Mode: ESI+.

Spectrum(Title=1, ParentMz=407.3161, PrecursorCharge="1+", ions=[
    (81.0706,31,"C6H9+"),
    (83.0863,8,"C6H11+"),
    (95.0862,39,"C7H11+"),
    (97.1019,6,"C7H13+"),
    (107.0858,5,"C8H11+"),
    (109.1016,21,"C8H13+"),
    (123.0444,100,"C7H7O2+"),
    (123.1171,8,"C9H15+"),
    (137.0606,14,"C8H9O2+"),
    (149.0600,14,"C9H9O2+"),
    (151.0759,17,"C9H11O2+"),
    (163.0754,24,"C10H11O2+"),
    (177.0918,8,"C11H13O2+"),
    (191.1075,8,"C12H15O2+"),
    (201.1646,8,"C15H21+"),
    (215.1073,17,"C14H15O2+"),
    (361.2339,5),
    (371.2951,9,"C25H39O2+ loss of 2 H2O"),
    (389.3073,26,"C25H41O3+ loss of H2O")
])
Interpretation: Composition C25H43O4+; not identified further. Likely class: Fatty Acyls. Observed at 6.4 min.

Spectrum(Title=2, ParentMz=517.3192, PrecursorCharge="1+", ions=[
    (81.0706,7,"C6H9+"),
    (95.0862,9,"C7H11+"),
    (105.0705,4,"C8H9+"),
    (107.0861,5,"C8H11+"),
    (133.1017,6,"C10H13+"),
    (145.1019,6,"C11H13+"),
    (147.1170,8,"C11H15+"),
    (159.1170,7,"C12H15+"),
    (199.1484,7,"C15H19+"),
    (213.1643,8,"C16H21+"),
    (215.1797,6,"C16H23+"),
    (227.1796,7,"C17H23+"),
    (241.1953,5,"C18H25+"),
    (255.2110,5,"C19H27+"),
    (365.3211,21),
    (383.3314,22),
    (401.3423,7),
    (463.2879,100,"C27H43O4S+ loss of 3 H2O"),
    (481.2970,7)
])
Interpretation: Likely formula C27H48O7S ([M+H]+, ion C27H49O7S+). Likely class: Steroids and steroid derivatives. Observed at 6.4 min.
Possible structures for C27H48O7S [M+H]+ (probability): CC(CCCC(C)C1CCC2C3C(O)CC4CC(O)CCC4(C)C3CC(O)C12C)COS(=O)(=O)O (in silico) 13% | other 87%

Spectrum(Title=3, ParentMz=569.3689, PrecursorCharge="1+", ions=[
    (123.0443,100,"C7H7O2+"),
    (137.0602,4,"C8H9O2+"),
    (147.0442,34,"C9H7O2+"),
    (161.0597,6,"C10H9O2+"),
    (189.0547,13,"C11H9O3+"),
    (219.0649,8,"C12H11O4+"),
    (263.0551,4,"C13H11O6+"),
    (375.3263,40,"C25H43O2+"),
    (393.3365,25,"C25H45O3+"),
    (399.3259,9,"C27H43O2+"),
    (458.3383,5)
])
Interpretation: Likely formula C31H52O9 ([M+H]+, ion C31H53O9+). Observed at 6.5 min.

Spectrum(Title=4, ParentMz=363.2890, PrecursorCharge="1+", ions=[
    (83.0860,8,"C6H11+"),
    (97.1018,7,"C7H13+"),
    (123.0443,100,"C7H7O2+"),
    (137.0600,14,"C8H9O2+"),
    (149.0599,36,"C9H9O2+"),
    (163.0754,67,"C10H11O2+"),
    (177.0916,7,"C11H13O2+"),
    (345.2787,12,"C23H37O2+ loss of H2O"),
    (363.2888,11,"C23H39O3+ (precursor)")
])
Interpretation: Composition C23H39O3+; not identified further. Observed at 6.6 min.

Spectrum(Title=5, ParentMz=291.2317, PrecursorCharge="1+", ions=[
    (79.0549,56,"C6H7+"),
    (81.0705,39,"C6H9+"),
    (91.0548,11,"C7H7+"),
    (93.0705,100,"C7H9+"),
    (95.0860,39,"C7H11+"),
    (105.0702,16,"C8H9+"),
    (107.0861,62,"C8H11+"),
    (109.1017,26,"C8H13+"),
    (119.0858,16,"C9H11+"),
    (121.1014,77),
    (133.1014,30,"C10H13+"),
    (135.1171,92,"C10H15+"),
    (147.1168,22,"C11H15+"),
    (149.1326,59,"C11H17+"),
    (161.1320,13,"C12H17+"),
    (163.1483,17,"C12H19+"),
    (175.1480,12,"C13H19+"),
    (227.0956,38),
    (241.1953,11,"C18H25+ loss of CH6O2"),
    (245.1052,14),
    (259.2065,16,"C18H27O+ loss of CH4O"),
    (291.2321,86,"C19H31O2+ (precursor)")
])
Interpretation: Composition C19H31O2+; not identified further. Likely class: Fatty Acyls. Observed at 6.7 min.

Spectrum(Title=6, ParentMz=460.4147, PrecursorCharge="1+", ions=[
    (81.0705,2,"C6H9+"),
    (85.1019,2,"C6H13+"),
    (109.0651,4,"C7H9O+"),
    (121.0651,1,"C8H9O+"),
    (131.0855,1,"C10H11+"),
    (137.0599,17,"C8H9O2+"),
    (147.0806,2,"C10H11O+"),
    (149.0597,3,"C9H9O2+"),
    (149.0964,1,"C10H13O+"),
    (151.0758,1,"C9H11O2+"),
    (159.0811,6,"C11H11O+"),
    (161.0964,1,"C11H13O+"),
    (163.0762,2,"C10H11O2+"),
    (173.0965,13,"C12H13O+"),
    (177.0908,4,"C11H13O2+"),
    (191.1068,3,"C12H15O2+"),
    (201.1281,1,"C14H17O+"),
    (401.3418,2,"C27H45O2+ loss of C3H9N"),
    (425.3783,15,"C30H49O+ loss of H2O + NH3"),
    (442.4057,4,"C30H52NO+ loss of H2O"),
    (443.3894,17,"C30H51O2+ loss of NH3"),
    (460.4154,100,"C30H54NO2+ (precursor)")
])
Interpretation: Composition C30H54NO2+; not identified further. Observed at 6.7 min.

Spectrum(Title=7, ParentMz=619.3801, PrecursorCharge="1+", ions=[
    (81.0704,5,"C6H9+"),
    (95.0862,11,"C7H11+"),
    (133.1015,6,"C10H13+"),
    (177.0704,4,"C14H9+"),
    (199.0212,29,"C6H8NaO6+"),
    (283.0186,8),
    (288.8949,5),
    (439.2223,7),
    (443.3523,100,"C29H47O3+"),
    (619.3742,8)
])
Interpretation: Likely formula C33H56O9 ([M+Na]+, ion C33H56NaO9+). Observed at 7.0 min.

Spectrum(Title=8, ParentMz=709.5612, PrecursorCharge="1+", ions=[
    (81.0705,66,"C6H9+"),
    (83.0862,17,"C6H11+"),
    (93.0704,18,"C7H9+"),
    (95.0861,75,"C7H11+"),
    (97.1017,15,"C7H13+"),
    (107.0860,18,"C8H11+"),
    (109.1016,50,"C8H13+"),
    (119.0859,13,"C9H11+"),
    (121.1016,31),
    (123.1171,30,"C9H15+"),
    (133.1012,21,"C10H13+"),
    (135.1170,21,"C10H15+"),
    (137.1328,12,"C10H17+"),
    (147.1169,19,"C11H15+"),
    (149.1326,21,"C11H17+"),
    (161.1326,31,"C12H17+"),
    (163.1482,21,"C12H19+"),
    (165.1637,15,"C12H21+"),
    (175.1482,23,"C13H19+"),
    (245.2267,100,"C18H29+"),
    (263.2372,98,"C18H31O+"),
    (337.2737,61,"C21H37O3+")
])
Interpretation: Composition C42H77O8+; not identified further. Observed at 7.1 min.

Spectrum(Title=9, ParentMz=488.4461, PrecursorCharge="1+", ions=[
    (81.0707,2,"C6H9+"),
    (82.1175,1),
    (109.0652,2,"C7H9O+"),
    (121.0656,2,"C8H9O+"),
    (137.0599,15,"C8H9O2+"),
    (147.0804,2,"C10H11O+"),
    (149.0595,4,"C9H9O2+"),
    (159.0804,7,"C11H11O+"),
    (163.0748,2),
    (171.8931,1),
    (173.0962,14,"C12H13O+"),
    (175.1119,2,"C12H15O+"),
    (177.0916,3,"C11H13O2+"),
    (191.1067,4,"C12H15O2+"),
    (429.3738,2,"C29H49O2+ loss of C3H9N"),
    (436.8536,2),
    (453.4091,11,"C32H53O+ loss of H2O + NH3"),
    (470.4372,3,"C32H56NO+ loss of H2O"),
    (471.4202,17,"C32H55O2+ loss of NH3"),
    (488.4465,100,"C32H58NO2+ (precursor)")
])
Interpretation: Composition C32H58NO2+; not identified further. Observed at 7.1 min.

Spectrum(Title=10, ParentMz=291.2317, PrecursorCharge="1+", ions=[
    (79.0549,30,"C6H7+"),
    (81.0706,28,"C6H9+"),
    (91.0548,13,"C7H7+"),
    (93.0704,67,"C7H9+"),
    (95.0862,34,"C7H11+"),
    (107.0860,47,"C8H11+"),
    (109.1019,14,"C8H13+"),
    (119.0861,15,"C9H11+"),
    (121.1015,72),
    (133.1017,29,"C10H13+"),
    (135.1169,69,"C10H15+"),
    (147.1168,21,"C11H15+"),
    (149.1323,58,"C11H17+"),
    (159.1170,12,"C12H15+"),
    (163.1484,17,"C12H19+"),
    (217.0862,29),
    (218.1247,12),
    (227.0963,13),
    (235.0965,61),
    (241.1959,11,"C18H25+ loss of CH6O2"),
    (259.2063,17,"C18H27O+ loss of CH4O"),
    (291.2319,100,"C19H31O2+ (precursor)")
])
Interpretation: Composition C19H31O2+; not identified further. Likely class: Fatty Acyls. Observed at 7.2 min.

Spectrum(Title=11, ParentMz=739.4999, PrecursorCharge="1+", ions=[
    (86.0971,100,"C5H12N+"),
    (116.0710,28,"C5H10NO2+"),
    (120.0811,34,"C8H10N+"),
    (233.1655,6,"C14H21N2O+"),
    (263.1393,21,"C14H19N2O3+"),
    (346.2722,4),
    (459.3583,32,"C28H47N2O3+")
])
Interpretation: Likely formula C42H66N4O7 ([M+H]+, ion C42H67N4O7+). Likely class: Carboxylic acids and derivatives. Observed at 7.2 min.
Possible structures for C42H66N4O7 [M+H]+ (probability): CCCCCC=CCC=CCCCCCCCC(=O)NC(C(=O)NC(C(=O)NC(Cc1ccccc1)C(=O)N1CCCC1C(=O)O)C(C)CC)C(C)O (in silico) 18% | other 82%

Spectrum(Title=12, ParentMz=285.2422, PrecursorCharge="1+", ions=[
    (81.0706,64,"C6H9+"),
    (83.0861,21,"C6H11+"),
    (95.0861,100,"C7H11+"),
    (97.1016,20,"C7H13+"),
    (109.1016,68,"C8H13+"),
    (111.1174,17,"C8H15+"),
    (121.1012,18),
    (123.1171,32,"C9H15+"),
    (125.1329,8,"C9H17+"),
    (133.1013,15,"C10H13+"),
    (135.1173,12,"C10H15+"),
    (137.0958,8,"C9H13O+"),
    (137.1326,16,"C10H17+"),
    (147.1165,11,"C11H15+"),
    (151.1120,11,"C10H15O+"),
    (151.1481,10,"C11H19+"),
    (161.1325,9),
    (175.1483,6),
    (207.2106,31,"C15H27+ loss of C2H6O3"),
    (217.1953,58,"C16H25+ loss of CH8O3"),
    (235.2057,44,"C16H27O+ loss of CH6O2"),
    (253.2162,7,"C16H29O2+ loss of CH4O")
])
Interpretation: Composition C17H33O3+; not identified further. Observed at 7.2 min.

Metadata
Species: Mus musculus
Mass spectrometer: Q Exactive
Time: day 0
Health: healthy
Method: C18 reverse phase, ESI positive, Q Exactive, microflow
Treatment: iron-supplemented diet (0.6% Fe)
Extract: methanol-water (4:1)
Material: feces
Title: 09182020 Mouse diet study microflow
Keywords: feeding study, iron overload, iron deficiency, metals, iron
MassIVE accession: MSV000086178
